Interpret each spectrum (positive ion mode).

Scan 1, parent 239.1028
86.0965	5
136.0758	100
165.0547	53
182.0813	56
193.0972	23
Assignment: [M+H]+, C11H14N2O4, NCC(O)=NC(Cc1ccc(O)cc1)C(=O)O, Gly-Tyr [level 2]. tR 1.7 min.
Assigned peaks: m/z 193.0972 C10H13N2O2+; m/z 182.0813 C9H12NO3+; m/z 165.0547 C9H9O3+; m/z 136.0758 C8H10NO+ tyrosine immonium

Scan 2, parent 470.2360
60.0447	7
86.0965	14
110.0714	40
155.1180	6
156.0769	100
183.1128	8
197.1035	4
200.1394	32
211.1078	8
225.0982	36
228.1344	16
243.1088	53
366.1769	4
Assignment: C19H32N7O7+; most likely C19H31N7O7 as [M+H]+. No structure assigned. Confidence 0.99. tR 1.5 min.
Assigned peaks: m/z 366.1769 C16H24N5O5+; m/z 243.1088 C9H15N4O4+; m/z 228.1344 C10H18N3O3+; m/z 225.0982 C9H13N4O3+; m/z 211.1078 C10H15N2O3+; m/z 200.1394 C9H18N3O2+; m/z 197.1035 C8H13N4O2+; m/z 183.1128 C9H15N2O2+; m/z 156.0769 C6H10N3O2+; m/z 155.1180 C8H15N2O+; m/z 110.0714 C5H8N3+; m/z 86.0965 C5H12N+; m/z 60.0447 C2H6NO+
Possible structures for C19H31N7O7 [M+H]+ (probability): CC(C)CC(NC(=O)C(N)CC(N)=O)C(=O)NC(CO)C(=O)NC(Cc1cnc[nH]1)C(=O)O (in silico) (0.10); CCC(C)C(NC(=O)C(N)CC(N)=O)C(=O)NC(CO)C(=O)NC(Cc1cnc[nH]1)C(=O)O (in silico) (0.05); other (0.85)

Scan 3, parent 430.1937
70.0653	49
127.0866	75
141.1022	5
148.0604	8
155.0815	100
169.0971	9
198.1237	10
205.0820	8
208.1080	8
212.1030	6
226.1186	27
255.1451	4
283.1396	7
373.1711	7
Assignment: C17H28N5O8+; most likely C17H27N5O8 as [M+H]+. No structure assigned. Class: Polypeptides. Confidence 0.99. tR 1.7 min.
Assigned peaks: m/z 373.1711 C15H25N4O7+; m/z 255.1451 C11H19N4O3+; m/z 226.1186 C10H16N3O3+; m/z 212.1030 C9H14N3O3+; m/z 208.1080 C10H14N3O2+; m/z 205.0820 C7H13N2O5+; m/z 198.1237 C9H16N3O2+; m/z 169.0971 C8H13N2O2+; m/z 155.0815 C7H11N2O2+; m/z 148.0604 C5H10NO4+; m/z 141.1022 C7H13N2O+; m/z 127.0866 C6H11N2O+; m/z 70.0653 C4H8N+
Possible structures for C17H27N5O8 [M+H]+ (probability): CC(NC(=O)C1CCCN1C(=O)CN)C(=O)NCC(=O)NC(CCC(=O)O)C(=O)O (in silico) (0.22); other (0.78)

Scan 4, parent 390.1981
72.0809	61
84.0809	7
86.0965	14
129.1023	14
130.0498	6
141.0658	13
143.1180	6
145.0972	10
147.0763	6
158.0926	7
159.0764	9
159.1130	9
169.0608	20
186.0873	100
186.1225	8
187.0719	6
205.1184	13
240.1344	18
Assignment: C15H28N5O7+; most likely C15H27N5O7 as [M+H]+. No structure assigned. Confidence 0.91. tR 1.5 min.
Assigned peaks: m/z 240.1344 C11H18N3O3+; m/z 205.1184 C8H17N2O4+; m/z 187.0719 C7H11N2O4+; m/z 186.0873 C7H12N3O3+; m/z 169.0608 C7H9N2O3+; m/z 159.1130 C7H15N2O2+; m/z 159.0764 C6H11N2O3+; m/z 158.0926 C6H12N3O2+; m/z 147.0763 C5H11N2O3+; m/z 145.0972 C6H13N2O2+; m/z 143.1180 C7H15N2O+; m/z 141.0658 C6H9N2O2+; m/z 130.0498 C5H8NO3+; m/z 129.1023 C6H13N2O+; m/z 86.0965 C5H12N+; m/z 84.0809 C5H10N+; m/z 72.0809 C4H10N+

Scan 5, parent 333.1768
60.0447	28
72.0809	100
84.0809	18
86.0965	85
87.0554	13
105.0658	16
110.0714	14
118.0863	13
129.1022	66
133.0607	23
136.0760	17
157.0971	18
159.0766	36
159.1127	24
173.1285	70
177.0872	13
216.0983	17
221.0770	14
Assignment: C13H25N4O6+; most likely C13H24N4O6 as [M+H]+. No structure assigned. Confidence 0.93. tR 1.6 min.
Assigned peaks: m/z 221.0770 C7H13N2O6+; m/z 216.0983 C8H14N3O4+; m/z 177.0872 C6H13N2O4+; m/z 173.1285 C8H17N2O2+; m/z 159.1127 C7H15N2O2+; m/z 159.0766 C6H11N2O3+; m/z 157.0971 C7H13N2O2+; m/z 136.0760 C8H10NO+; m/z 133.0607 C4H9N2O3+; m/z 129.1022 C6H13N2O+; m/z 118.0863 C5H12NO2+; m/z 110.0714 C5H8N3+; m/z 105.0658 C3H9N2O2+; m/z 87.0554 C3H7N2O+; m/z 86.0965 C5H12N+; m/z 84.0809 C5H10N+; m/z 72.0809 C4H10N+; m/z 60.0447 C2H6NO+

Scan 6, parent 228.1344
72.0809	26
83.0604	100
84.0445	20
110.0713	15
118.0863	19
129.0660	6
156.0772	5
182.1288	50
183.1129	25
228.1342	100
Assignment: Composition C10H18N3O3+; not identified further. Confidence 0.95. tR 1.1 min.
Assigned peaks: m/z 228.1342 C10H18N3O3+ precursor; m/z 183.1129 C9H15N2O2+; m/z 182.1288 C9H16N3O+; m/z 156.0772 C6H10N3O2+; m/z 129.0660 C5H9N2O2+; m/z 118.0863 C5H12NO2+; m/z 110.0713 C5H8N3+; m/z 84.0445 C4H6NO+; m/z 83.0604 C4H7N2+; m/z 72.0809 C4H10N+

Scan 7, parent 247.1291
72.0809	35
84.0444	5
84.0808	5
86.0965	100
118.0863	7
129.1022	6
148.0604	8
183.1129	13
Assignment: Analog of Leu-Glu (CC(C)CC(N)C(=O)NC(CCC(=O)O)C(=O)O); mass difference -14.0157, -CH2. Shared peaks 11, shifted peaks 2. Likely C10H18N2O5, observed as [M+H]+. Probably one CH2 fewer (demethylated form or lower homolog); the site is not known. The scaffold is a hypothesis. tR 1.2 min.
Assigned peaks: m/z 148.0604 C5H10NO4+; m/z 129.1022 C6H13N2O+; m/z 118.0863 C5H12NO2+; m/z 86.0965 C5H12N+; m/z 84.0808 C5H10N+; m/z 84.0444 C4H6NO+; m/z 72.0809 C4H10N+

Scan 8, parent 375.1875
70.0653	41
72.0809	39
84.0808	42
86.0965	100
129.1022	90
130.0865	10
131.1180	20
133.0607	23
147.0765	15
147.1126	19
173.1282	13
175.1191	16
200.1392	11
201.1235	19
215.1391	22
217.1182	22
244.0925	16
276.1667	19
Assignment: C15H27N4O7+; most likely C15H26N4O7 as [M+H]+. No structure assigned. Confidence 0.97. tR 1.5 min.
Assigned peaks: m/z 244.0925 C9H14N3O5+; m/z 217.1182 C9H17N2O4+; m/z 215.1391 C10H19N2O3+; m/z 201.1235 C9H17N2O3+; m/z 200.1392 C9H18N3O2+; m/z 175.1191 C6H15N4O2+; m/z 173.1282 C8H17N2O2+; m/z 147.1126 C6H15N2O2+; m/z 147.0765 C5H11N2O3+; m/z 133.0607 C4H9N2O3+; m/z 131.1180 C6H15N2O+; m/z 130.0865 C6H12NO2+; m/z 129.1022 C6H13N2O+; m/z 86.0965 C5H12N+; m/z 84.0808 C5H10N+; m/z 72.0809 C4H10N+; m/z 70.0653 C4H8N+

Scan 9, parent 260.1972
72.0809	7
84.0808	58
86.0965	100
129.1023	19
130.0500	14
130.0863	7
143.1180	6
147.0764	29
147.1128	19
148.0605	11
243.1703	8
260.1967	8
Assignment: C12H26N3O3+; most likely C12H25N3O3 as [M+H]+. No structure assigned. Confidence 0.98. tR 1.4 min.
Assigned peaks: m/z 260.1967 C12H26N3O3+ precursor; m/z 243.1703 C12H23N2O3+; m/z 147.1128 C6H15N2O2+; m/z 147.0764 C5H11N2O3+; m/z 143.1180 C7H15N2O+; m/z 130.0863 C6H12NO2+; m/z 130.0500 C5H8NO3+; m/z 129.1023 C6H13N2O+; m/z 86.0965 C5H12N+; m/z 84.0808 C5H10N+; m/z 72.0809 C4H10N+
Possible structures for C12H25N3O3 [M+H]+ (probability): isoleucyl-lysine, CCC(C)C(N)C(=O)NC(CCCCN)C(=O)O (0.17); leucyllysine, CC(C)CC(N)C(=O)NC(CCCCN)C(=O)O (0.10); H-Lys-Leu-OH, CC(C)CC(NC(=O)C(N)CCCCN)C(=O)O (0.04); Lysyl-Isoleucine, CCC(C)C(NC(=O)C(N)CCCCN)C(=O)O (0.04); other (0.65)

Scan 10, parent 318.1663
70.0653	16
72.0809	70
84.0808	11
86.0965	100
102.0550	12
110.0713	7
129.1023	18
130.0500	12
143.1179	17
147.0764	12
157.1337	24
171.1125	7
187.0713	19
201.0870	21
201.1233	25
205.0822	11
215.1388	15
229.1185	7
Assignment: C13H24N3O6+; most likely C13H23N3O6 as [M+H]+. No structure assigned. Confidence 0.96. tR 1.8 min.
Assigned peaks: m/z 229.1185 C10H17N2O4+; m/z 215.1388 C10H19N2O3+; m/z 205.0822 C7H13N2O5+; m/z 201.1233 C9H17N2O3+; m/z 201.0870 C8H13N2O4+; m/z 187.0713 C7H11N2O4+; m/z 171.1125 C8H15N2O2+; m/z 157.1337 C8H17N2O+; m/z 147.0764 C5H11N2O3+; m/z 143.1179 C7H15N2O+; m/z 130.0500 C5H8NO3+; m/z 129.1023 C6H13N2O+; m/z 110.0713 C5H8N3+; m/z 102.0550 C4H8NO2+; m/z 86.0965 C5H12N+; m/z 84.0808 C5H10N+; m/z 72.0809 C4H10N+; m/z 70.0653 C4H8N+

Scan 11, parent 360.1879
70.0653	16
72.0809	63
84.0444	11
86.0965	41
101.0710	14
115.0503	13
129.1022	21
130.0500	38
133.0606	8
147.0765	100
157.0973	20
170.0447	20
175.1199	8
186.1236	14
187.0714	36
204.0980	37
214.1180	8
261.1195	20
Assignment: C14H26N5O6+; most likely C14H25N5O6 as [M+H]+. No structure assigned. Class: Polypeptides. Confidence 1.00. tR 1.4 min.
Assigned peaks: m/z 261.1195 C9H17N4O5+; m/z 214.1180 C9H16N3O3+; m/z 204.0980 C7H14N3O4+; m/z 187.0714 C7H11N2O4+; m/z 186.1236 C8H16N3O2+; m/z 170.0447 C7H8NO4+; m/z 157.0973 C7H13N2O2+; m/z 147.0765 C5H11N2O3+; m/z 133.0606 C4H9N2O3+; m/z 130.0500 C5H8NO3+; m/z 129.1022 C6H13N2O+; m/z 115.0503 C4H7N2O2+; m/z 101.0710 C4H9N2O+; m/z 86.0965 C5H12N+; m/z 84.0444 C4H6NO+; m/z 72.0809 C4H10N+; m/z 70.0653 C4H8N+
Possible structures for C14H25N5O6 [M+H]+ (probability): CC(C)C(N)C(=O)NCC(=O)NCC(=O)NC(CCC(N)=O)C(=O)O (in silico) (0.19); other (0.81)

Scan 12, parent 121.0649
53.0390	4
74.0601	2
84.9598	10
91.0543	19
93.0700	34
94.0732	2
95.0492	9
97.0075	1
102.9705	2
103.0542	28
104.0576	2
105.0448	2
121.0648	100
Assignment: Composition C8H9O+; not identified further. Confidence 1.00. tR 1.6 min.
Assigned peaks: m/z 121.0648 C8H9O+ precursor; m/z 103.0542 C8H7+; m/z 95.0492 C6H7O+; m/z 93.0700 C7H9+; m/z 91.0543 C7H7+; m/z 53.0390 C4H5+

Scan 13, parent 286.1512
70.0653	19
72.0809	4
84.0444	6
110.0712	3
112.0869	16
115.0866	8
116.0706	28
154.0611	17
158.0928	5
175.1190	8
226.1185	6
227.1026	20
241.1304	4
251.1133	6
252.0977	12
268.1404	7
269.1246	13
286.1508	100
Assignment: C11H20N5O4+; most likely C11H19N5O4 as [M+H]+. No structure assigned. Confidence 0.84. tR 1.2 min.
Assigned peaks: m/z 286.1508 C11H20N5O4+ precursor; m/z 269.1246 C11H17N4O4+; m/z 268.1404 C11H18N5O3+; m/z 251.1133 C11H15N4O3+; m/z 241.1304 C10H17N4O3+; m/z 227.1026 C10H15N2O4+; m/z 226.1185 C10H16N3O3+; m/z 175.1190 C6H15N4O2+; m/z 158.0928 C6H12N3O2+; m/z 154.0611 C6H8N3O2+; m/z 116.0706 C5H10NO2+; m/z 115.0866 C5H11N2O+; m/z 112.0869 C5H10N3+; m/z 110.0712 C5H8N3+; m/z 84.0444 C4H6NO+; m/z 72.0809 C4H10N+; m/z 70.0653 C4H8N+
Possible structures for C11H19N5O4 [M+H]+ (probability): NC(N)=NCCCC(NC(=O)C1CCC(=O)N1)C(=O)O (0.17); other (0.83)

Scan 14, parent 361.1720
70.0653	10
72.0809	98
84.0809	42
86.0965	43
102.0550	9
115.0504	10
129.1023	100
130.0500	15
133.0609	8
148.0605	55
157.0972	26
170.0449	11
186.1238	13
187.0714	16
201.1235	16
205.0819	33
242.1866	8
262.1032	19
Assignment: C14H25N4O7+; most likely C14H24N4O7 as [M+H]+. No structure assigned. Confidence 0.96. tR 1.6 min.
Assigned peaks: m/z 262.1032 C9H16N3O6+; m/z 242.1866 C12H24N3O2+; m/z 205.0819 C7H13N2O5+; m/z 201.1235 C9H17N2O3+; m/z 187.0714 C7H11N2O4+; m/z 186.1238 C8H16N3O2+; m/z 170.0449 C7H8NO4+; m/z 157.0972 C7H13N2O2+; m/z 148.0605 C5H10NO4+; m/z 133.0609 C4H9N2O3+; m/z 130.0500 C5H8NO3+; m/z 129.1023 C6H13N2O+; m/z 115.0504 C4H7N2O2+; m/z 102.0550 C4H8NO2+; m/z 86.0965 C5H12N+; m/z 84.0809 C5H10N+; m/z 72.0809 C4H10N+; m/z 70.0653 C4H8N+

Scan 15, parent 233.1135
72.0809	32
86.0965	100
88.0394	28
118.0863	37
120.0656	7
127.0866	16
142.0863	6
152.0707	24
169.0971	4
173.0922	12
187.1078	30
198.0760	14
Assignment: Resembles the [M+H]+ spectrum of aspartylleucine (CC(C)CC(NC(=O)C(N)CC(=O)O)C(=O)O, m/z 247.1288); the precursor differs by -CH2. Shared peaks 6, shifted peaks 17. So [M+H]+ of C9H16N2O5. Most simply one CH2 fewer (demethylated form or lower homolog), position undetermined. The scaffold is a hypothesis. tR 1.4 min.
Assigned peaks: m/z 198.0760 C9H12NO4+; m/z 187.1078 C8H15N2O3+; m/z 173.0922 C7H13N2O3+; m/z 169.0971 C8H13N2O2+; m/z 152.0707 C8H10NO2+; m/z 142.0863 C7H12NO2+; m/z 127.0866 C6H11N2O+; m/z 118.0863 C5H12NO2+; m/z 88.0394 C3H6NO2+; m/z 86.0965 C5H12N+; m/z 72.0809 C4H10N+

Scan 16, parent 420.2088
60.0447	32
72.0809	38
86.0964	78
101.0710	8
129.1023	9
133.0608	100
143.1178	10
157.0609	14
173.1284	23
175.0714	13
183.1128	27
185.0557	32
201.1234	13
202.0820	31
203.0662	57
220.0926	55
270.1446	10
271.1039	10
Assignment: C16H30N5O8+; most likely C16H29N5O8 as [M+H]+. No structure assigned. Confidence 0.99. tR 1.5 min.
Assigned peaks: m/z 271.1039 C10H15N4O5+; m/z 270.1446 C12H20N3O4+; m/z 220.0926 C7H14N3O5+; m/z 203.0662 C7H11N2O5+; m/z 202.0820 C7H12N3O4+; m/z 201.1234 C9H17N2O3+; m/z 185.0557 C7H9N2O4+; m/z 183.1128 C9H15N2O2+; m/z 175.0714 C6H11N2O4+; m/z 173.1284 C8H17N2O2+; m/z 157.0609 C6H9N2O3+; m/z 143.1178 C7H15N2O+; m/z 133.0608 C4H9N2O3+; m/z 129.1023 C6H13N2O+; m/z 101.0710 C4H9N2O+; m/z 86.0964 C5H12N+; m/z 72.0809 C4H10N+; m/z 60.0447 C2H6NO+
Possible structures for C16H29N5O8 [M+H]+ (probability): CC(C)CC(N)C(=O)NC(CO)C(=O)NC(CO)C(=O)NC(CC(N)=O)C(=O)O (in silico) (0.15); CCC(C)C(N)C(=O)NC(CO)C(=O)NC(CO)C(=O)NC(CC(N)=O)C(=O)O (in silico) (0.03); other (0.82)

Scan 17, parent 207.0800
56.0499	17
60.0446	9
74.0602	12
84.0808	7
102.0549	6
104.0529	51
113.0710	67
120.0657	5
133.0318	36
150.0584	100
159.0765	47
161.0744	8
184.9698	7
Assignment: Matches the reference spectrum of Glycyl-dl-methionine. Formula C7H14N2O3S, ion [M+H]+, structure CSCCC(NC(=O)CN)C(=O)O. tR 1.2 min.
Assigned peaks: m/z 161.0744 C6H13N2OS+; m/z 159.0765 C6H11N2O3+; m/z 150.0584 C5H12NO2S+; m/z 133.0318 C5H9O2S+; m/z 113.0710 C5H9N2O+; m/z 104.0529 C4H10NS+; m/z 102.0549 C4H8NO2+; m/z 84.0808 C5H10N+; m/z 74.0602 C3H8NO+; m/z 60.0446 C2H6NO+; m/z 56.0499 C3H6N+

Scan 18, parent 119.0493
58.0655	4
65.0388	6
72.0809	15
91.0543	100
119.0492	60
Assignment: Composition C8H7O+; not identified further. Confidence 0.99. tR 1.3 min.
Assigned peaks: m/z 119.0492 C8H7O+ precursor; m/z 91.0543 C7H7+; m/z 65.0388 C5H5+
Possible structures for C8H8O2 [M+H-H2O]+ (probability): Phenylacetic acid, O=C(O)Cc1ccccc1 (0.30); other (0.70)

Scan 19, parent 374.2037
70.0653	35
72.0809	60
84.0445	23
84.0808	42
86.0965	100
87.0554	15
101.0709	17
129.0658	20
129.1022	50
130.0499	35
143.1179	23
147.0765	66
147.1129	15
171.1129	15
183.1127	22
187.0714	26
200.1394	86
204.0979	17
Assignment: C15H28N5O6+; most likely C15H27N5O6 as [M+H]+. No structure assigned. Confidence 0.97. tR 1.6 min.
Assigned peaks: m/z 204.0979 C7H14N3O4+; m/z 200.1394 C9H18N3O2+; m/z 187.0714 C7H11N2O4+; m/z 183.1127 C9H15N2O2+; m/z 171.1129 C8H15N2O2+; m/z 147.1129 C6H15N2O2+; m/z 147.0765 C5H11N2O3+; m/z 143.1179 C7H15N2O+; m/z 130.0499 C5H8NO3+; m/z 129.1022 C6H13N2O+; m/z 129.0658 C5H9N2O2+; m/z 101.0709 C4H9N2O+; m/z 87.0554 C3H7N2O+; m/z 86.0965 C5H12N+; m/z 84.0808 C5H10N+; m/z 84.0445 C4H6NO+; m/z 72.0809 C4H10N+; m/z 70.0653 C4H8N+

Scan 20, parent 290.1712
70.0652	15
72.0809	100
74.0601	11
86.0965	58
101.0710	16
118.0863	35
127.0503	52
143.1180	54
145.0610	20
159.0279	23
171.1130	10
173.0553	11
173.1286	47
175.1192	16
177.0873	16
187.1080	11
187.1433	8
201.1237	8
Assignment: C12H24N3O5+; most likely C12H23N3O5 as [M+H]+. No structure assigned. Confidence 0.92. tR 1.3 min.
Assigned peaks: m/z 201.1237 C9H17N2O3+; m/z 187.1433 C9H19N2O2+; m/z 187.1080 C8H15N2O3+; m/z 177.0873 C6H13N2O4+; m/z 173.1286 C8H17N2O2+; m/z 173.0553 C6H9N2O4+; m/z 171.1130 C8H15N2O2+; m/z 159.0279 C6H7O5+; m/z 145.0610 C5H9N2O3+; m/z 143.1180 C7H15N2O+; m/z 127.0503 C5H7N2O2+; m/z 118.0863 C5H12NO2+; m/z 101.0710 C4H9N2O+; m/z 86.0965 C5H12N+; m/z 74.0601 C3H8NO+; m/z 72.0809 C4H10N+; m/z 70.0652 C4H8N+
Possible structures for C12H23N3O5 [M+H]+ (probability): Leu-Ala-Ser, CC(C)CC(N)C(=O)NC(C)C(=O)NC(CO)C(=O)O (0.14); other (0.86)

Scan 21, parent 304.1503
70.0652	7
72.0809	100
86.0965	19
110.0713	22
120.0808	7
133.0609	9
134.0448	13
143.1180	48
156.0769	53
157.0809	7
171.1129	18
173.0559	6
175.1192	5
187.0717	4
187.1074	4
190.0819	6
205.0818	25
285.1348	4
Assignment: C12H22N3O6+; most likely C12H21N3O6 as [M+H]+. No structure assigned. Class: Polypeptides. Confidence 1.00. tR 1.4 min.
Assigned peaks: m/z 205.0818 C7H13N2O5+; m/z 190.0819 C6H12N3O4+; m/z 187.1074 C8H15N2O3+; m/z 187.0717 C7H11N2O4+; m/z 173.0559 C6H9N2O4+; m/z 171.1129 C8H15N2O2+; m/z 156.0769 C6H10N3O2+; m/z 143.1180 C7H15N2O+; m/z 134.0448 C4H8NO4+; m/z 133.0609 C4H9N2O3+; m/z 120.0808 C8H10N+; m/z 110.0713 C5H8N3+; m/z 86.0965 C5H12N+; m/z 72.0809 C4H10N+; m/z 70.0652 C4H8N+
Possible structures for C12H21N3O6 [M+H]+ (probability): Val-Ala-Asp, CC(NC(=O)C(N)C(C)C)C(=O)NC(CC(=O)O)C(=O)O (0.35); other (0.65)

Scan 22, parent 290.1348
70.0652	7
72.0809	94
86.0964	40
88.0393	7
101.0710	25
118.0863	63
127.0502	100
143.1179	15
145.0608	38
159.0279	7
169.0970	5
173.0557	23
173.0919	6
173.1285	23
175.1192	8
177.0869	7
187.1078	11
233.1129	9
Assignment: C11H20N3O6+; most likely C11H19N3O6 as [M+H]+. No structure assigned. Confidence 0.99. tR 1.3 min.
Assigned peaks: m/z 233.1129 C9H17N2O5+; m/z 187.1078 C8H15N2O3+; m/z 177.0869 C6H13N2O4+; m/z 173.1285 C8H17N2O2+; m/z 173.0919 C7H13N2O3+; m/z 173.0557 C6H9N2O4+; m/z 169.0970 C8H13N2O2+; m/z 145.0608 C5H9N2O3+; m/z 143.1179 C7H15N2O+; m/z 127.0502 C5H7N2O2+; m/z 118.0863 C5H12NO2+; m/z 101.0710 C4H9N2O+; m/z 88.0393 C3H6NO2+; m/z 86.0964 C5H12N+; m/z 72.0809 C4H10N+; m/z 70.0652 C4H8N+
Possible structures for C11H19N3O6 [M+H]+ (probability): Gly-Asp-Val, CC(C)C(NC(=O)C(CC(=O)O)NC(=O)CN)C(=O)O (0.47); other (0.53)

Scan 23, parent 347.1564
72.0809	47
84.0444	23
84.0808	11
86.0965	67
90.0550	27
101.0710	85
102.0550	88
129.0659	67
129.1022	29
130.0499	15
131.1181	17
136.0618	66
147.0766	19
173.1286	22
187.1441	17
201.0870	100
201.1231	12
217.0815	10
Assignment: C13H23N4O7+; most likely C13H22N4O7 as [M+H]+. No structure assigned. Confidence 0.93. tR 1.3 min.
Assigned peaks: m/z 217.0815 C8H13N2O5+; m/z 201.1231 C9H17N2O3+; m/z 201.0870 C8H13N2O4+; m/z 187.1441 C9H19N2O2+; m/z 173.1286 C8H17N2O2+; m/z 147.0766 C5H11N2O3+; m/z 131.1181 C6H15N2O+; m/z 130.0499 C5H8NO3+; m/z 129.1022 C6H13N2O+; m/z 129.0659 C5H9N2O2+; m/z 102.0550 C4H8NO2+; m/z 101.0710 C4H9N2O+; m/z 90.0550 C3H8NO2+; m/z 86.0965 C5H12N+; m/z 84.0808 C5H10N+; m/z 84.0444 C4H6NO+; m/z 72.0809 C4H10N+

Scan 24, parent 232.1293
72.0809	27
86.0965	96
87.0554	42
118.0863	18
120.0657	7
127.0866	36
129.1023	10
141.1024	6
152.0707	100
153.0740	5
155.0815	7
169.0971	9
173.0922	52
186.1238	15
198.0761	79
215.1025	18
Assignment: C9H18N3O4+; most likely C9H17N3O4 as [M+H]+. No structure assigned. Confidence 1.00. tR 1.5 min.
Assigned peaks: m/z 215.1025 C9H15N2O4+; m/z 186.1238 C8H16N3O2+; m/z 173.0922 C7H13N2O3+; m/z 169.0971 C8H13N2O2+; m/z 155.0815 C7H11N2O2+; m/z 152.0707 C8H10NO2+; m/z 141.1024 C7H13N2O+; m/z 129.1023 C6H13N2O+; m/z 127.0866 C6H11N2O+; m/z 120.0657 C4H10NO3+; m/z 118.0863 C5H12NO2+; m/z 87.0554 C3H7N2O+; m/z 86.0965 C5H12N+; m/z 72.0809 C4H10N+
Possible structures for C9H17N3O4 [M+H]+ (probability): Asn-Val, CC(C)C(NC(=O)C(N)CC(N)=O)C(=O)O (0.32); other (0.68)

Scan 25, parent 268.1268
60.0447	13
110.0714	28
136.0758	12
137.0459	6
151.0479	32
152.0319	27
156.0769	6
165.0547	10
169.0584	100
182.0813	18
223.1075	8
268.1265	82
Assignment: C10H19N3NaO4+; most likely C10H19N3O4 as [M+Na]+. No structure assigned. Class: Carboxylic acids and derivatives. Confidence 0.95. tR 1.6 min.
Assigned peaks: m/z 268.1265 C10H19N3NaO4+ precursor; m/z 182.0813 C9H12NO3+; m/z 169.0584 C5H10N2NaO3+; m/z 165.0547 C9H9O3+; m/z 156.0769 C6H10N3O2+; m/z 152.0319 C5H7NNaO3+; m/z 151.0479 C5H8N2NaO2+; m/z 136.0758 C8H10NO+; m/z 110.0714 C5H8N3+; m/z 60.0447 C2H6NO+
Possible structures for C10H19N3O4 [M+Na]+ (probability): H-Val-Gln-OH, CC(C)C(N)C(=O)NC(CCC(N)=O)C(=O)O (0.15); Glutaminyl-Valine, CC(C)C(NC(=O)C(N)CCC(N)=O)C(=O)O (0.06); other (0.79)

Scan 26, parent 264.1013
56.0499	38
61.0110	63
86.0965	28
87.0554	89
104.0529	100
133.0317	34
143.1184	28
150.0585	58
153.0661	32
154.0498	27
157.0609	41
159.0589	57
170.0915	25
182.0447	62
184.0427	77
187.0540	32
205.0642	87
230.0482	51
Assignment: C9H18N3O4S+; most likely C9H17N3O4S as [M+H]+. No structure assigned. Confidence 1.00. tR 1.0 min.
Assigned peaks: m/z 205.0642 C7H13N2O3S+; m/z 187.0540 C7H11N2O2S+; m/z 184.0427 C8H10NO2S+; m/z 170.0915 C7H12N3O2+; m/z 159.0589 C6H11N2OS+; m/z 157.0609 C6H9N2O3+; m/z 154.0498 C7H8NO3+; m/z 153.0661 C7H9N2O2+; m/z 150.0585 C5H12NO2S+; m/z 143.1184 C7H15N2O+; m/z 133.0317 C5H9O2S+; m/z 104.0529 C4H10NS+; m/z 87.0554 C3H7N2O+; m/z 86.0965 C5H12N+; m/z 61.0110 C2H5S+; m/z 56.0499 C3H6N+
Possible structures for C9H17N3O4S [M+H]+ (probability): Asn-Met, CSCCC(NC(=O)C(N)CC(N)=O)C(=O)O (0.47); other (0.53)

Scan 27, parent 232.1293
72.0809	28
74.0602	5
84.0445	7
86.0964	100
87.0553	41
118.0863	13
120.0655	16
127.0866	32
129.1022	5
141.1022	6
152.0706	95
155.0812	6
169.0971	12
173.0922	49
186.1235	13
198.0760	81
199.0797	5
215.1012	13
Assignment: C9H18N3O4+; most likely C9H17N3O4 as [M+H]+. No structure assigned. Confidence 1.00. tR 1.0 min.
Assigned peaks: m/z 186.1235 C8H16N3O2+; m/z 173.0922 C7H13N2O3+; m/z 169.0971 C8H13N2O2+; m/z 155.0812 C7H11N2O2+; m/z 152.0706 C8H10NO2+; m/z 141.1022 C7H13N2O+; m/z 129.1022 C6H13N2O+; m/z 127.0866 C6H11N2O+; m/z 120.0655 C4H10NO3+; m/z 118.0863 C5H12NO2+; m/z 87.0553 C3H7N2O+; m/z 86.0964 C5H12N+; m/z 84.0445 C4H6NO+; m/z 74.0602 C3H8NO+; m/z 72.0809 C4H10N+
Possible structures for C9H17N3O4 [M+H]+ (probability): Asn-Val, CC(C)C(NC(=O)C(N)CC(N)=O)C(=O)O (0.32); other (0.68)

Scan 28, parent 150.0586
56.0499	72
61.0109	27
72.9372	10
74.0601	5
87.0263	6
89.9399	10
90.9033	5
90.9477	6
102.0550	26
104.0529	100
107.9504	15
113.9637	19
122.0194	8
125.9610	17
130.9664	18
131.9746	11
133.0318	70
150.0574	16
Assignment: Composition C5H12NO2S+; not identified further. Possibly formed in the source. Confidence 1.00. tR 1.2 min.
Assigned peaks: m/z 150.0574 C5H12NO2S+ precursor; m/z 133.0318 C5H9O2S+; m/z 104.0529 C4H10NS+; m/z 102.0550 C4H8NO2+; m/z 87.0263 C4H7S+; m/z 74.0601 C3H8NO+; m/z 61.0109 C2H5S+; m/z 56.0499 C3H6N+

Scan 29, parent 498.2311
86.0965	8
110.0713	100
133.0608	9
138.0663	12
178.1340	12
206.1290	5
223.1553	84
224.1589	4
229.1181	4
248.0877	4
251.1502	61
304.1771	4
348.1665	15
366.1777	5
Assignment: C20H32N7O8+; most likely C20H31N7O8 as [M+H]+. No structure assigned. Confidence 0.98. tR 1.4 min.
Assigned peaks: m/z 366.1777 C16H24N5O5+; m/z 304.1771 C15H22N5O2+; m/z 251.1502 C12H19N4O2+; m/z 248.0877 C8H14N3O6+; m/z 229.1181 C10H17N2O4+; m/z 223.1553 C11H19N4O+; m/z 206.1290 C11H16N3O+; m/z 178.1340 C10H16N3+; m/z 138.0663 C6H8N3O+; m/z 133.0608 C4H9N2O3+; m/z 110.0713 C5H8N3+; m/z 86.0965 C5H12N+
Possible structures for C20H31N7O8 [M+H]+ (probability): CC(C)CC(NC(=O)C(N)Cc1cnc[nH]1)C(=O)NC(CC(=O)O)C(=O)NC(CC(N)=O)C(=O)O (in silico) (0.08); CCC(C)C(NC(=O)C(N)Cc1cnc[nH]1)C(=O)NC(CC(=O)O)C(=O)NC(CC(N)=O)C(=O)O (in silico) (0.03); other (0.89)

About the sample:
Source given for the study: Mammalia
Mass spectrometer: Q Exactive
Sample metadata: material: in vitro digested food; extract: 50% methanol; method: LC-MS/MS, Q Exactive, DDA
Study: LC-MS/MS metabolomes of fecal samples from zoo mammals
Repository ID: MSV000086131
